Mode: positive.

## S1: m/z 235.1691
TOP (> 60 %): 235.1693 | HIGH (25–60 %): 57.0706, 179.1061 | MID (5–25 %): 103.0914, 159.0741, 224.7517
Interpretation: Ion C15H23O2+, likely [M+H]+ of C15H22O2; structure open. tR 12 s.
Peak assignments: m/z 57.0706 C4H9+; m/z 179.1061 C11H15O2+; m/z 235.1693 C15H23O2+ precursor
Candidates for C15H22O2 [M+H]+, with the chance of each: 0.32 3,5-Ditert-butyl-4-hydroxybenzaldehyde, CC(C)(C)c1cc(C=O)cc(C(C)(C)C)c1O; 0.05 3,5-Di-tert-butylsalicylaldehyde, CC(C)(C)c1cc(C=O)c(O)c(C(C)(C)C)c1; 0.04 1-(4-butoxyphenyl)pentan-1-one, CCCCOc1ccc(C(=O)CCCC)cc1; 0.59 other

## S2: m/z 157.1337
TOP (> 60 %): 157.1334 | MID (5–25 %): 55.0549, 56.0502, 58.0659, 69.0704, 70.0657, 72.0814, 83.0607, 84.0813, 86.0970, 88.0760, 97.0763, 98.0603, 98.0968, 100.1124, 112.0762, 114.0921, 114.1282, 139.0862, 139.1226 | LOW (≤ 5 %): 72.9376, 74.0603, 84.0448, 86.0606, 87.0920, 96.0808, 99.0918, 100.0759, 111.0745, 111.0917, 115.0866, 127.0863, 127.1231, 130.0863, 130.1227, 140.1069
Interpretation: Ion formula C8H17N2O+; adduct and structure open. tR 15 s.
Peak assignments: m/z 55.0549 C4H7+; m/z 56.0502 C3H6N+; m/z 58.0659 C3H8N+; m/z 69.0704 C5H9+; m/z 70.0657 C4H8N+; m/z 72.0814 C4H10N+; m/z 74.0603 C3H8NO+; m/z 83.0607 C4H7N2+; m/z 84.0448 C4H6NO+; m/z 84.0813 C5H10N+; m/z 86.0606 C4H8NO+; m/z 86.0970 C5H12N+; m/z 87.0920 C4H11N2+; m/z 88.0760 C4H10NO+; m/z 96.0808 C6H10N+; m/z 97.0763 C5H9N2+; m/z 98.0603 C5H8NO+; m/z 98.0968 C6H12N+; m/z 99.0918 C5H11N2+; m/z 100.0759 C5H10NO+; m/z 100.1124 C6H14N+; m/z 111.0917 C6H11N2+; m/z 112.0762 C6H10NO+; m/z 114.0921 C6H12NO+; m/z 114.1282 C7H16N+; m/z 115.0866 C5H11N2O+; m/z 127.0863 C6H11N2O+; m/z 127.1231 C7H15N2+; m/z 130.1227 C7H16NO+; m/z 139.1226 C8H15N2+; m/z 140.1069 C8H14NO+; m/z 157.1334 C8H17N2O+ precursor

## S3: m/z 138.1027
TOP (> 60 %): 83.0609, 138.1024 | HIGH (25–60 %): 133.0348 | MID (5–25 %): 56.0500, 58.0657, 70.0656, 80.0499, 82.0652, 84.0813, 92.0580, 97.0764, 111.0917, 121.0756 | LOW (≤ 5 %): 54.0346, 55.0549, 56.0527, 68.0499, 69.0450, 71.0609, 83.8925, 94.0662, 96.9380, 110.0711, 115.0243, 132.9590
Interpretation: Ion formula C7H12N3+; adduct and structure open. tR 15 s.
Peak assignments: m/z 56.0500 C3H6N+; m/z 58.0657 C3H8N+; m/z 68.0499 C4H6N+; m/z 69.0450 C3H5N2+; m/z 70.0656 C4H8N+; m/z 71.0609 C3H7N2+; m/z 80.0499 C5H6N+; m/z 82.0652 C5H8N+; m/z 83.0609 C4H7N2+; m/z 84.0813 C5H10N+; m/z 94.0662 C6H8N+; m/z 97.0764 C5H9N2+; m/z 110.0711 C5H8N3+; m/z 111.0917 C6H11N2+; m/z 121.0756 C7H9N2+; m/z 138.1024 C7H12N3+ precursor

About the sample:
MS platform: Q Exactive HF
Sample metadata: run type: blank
Project: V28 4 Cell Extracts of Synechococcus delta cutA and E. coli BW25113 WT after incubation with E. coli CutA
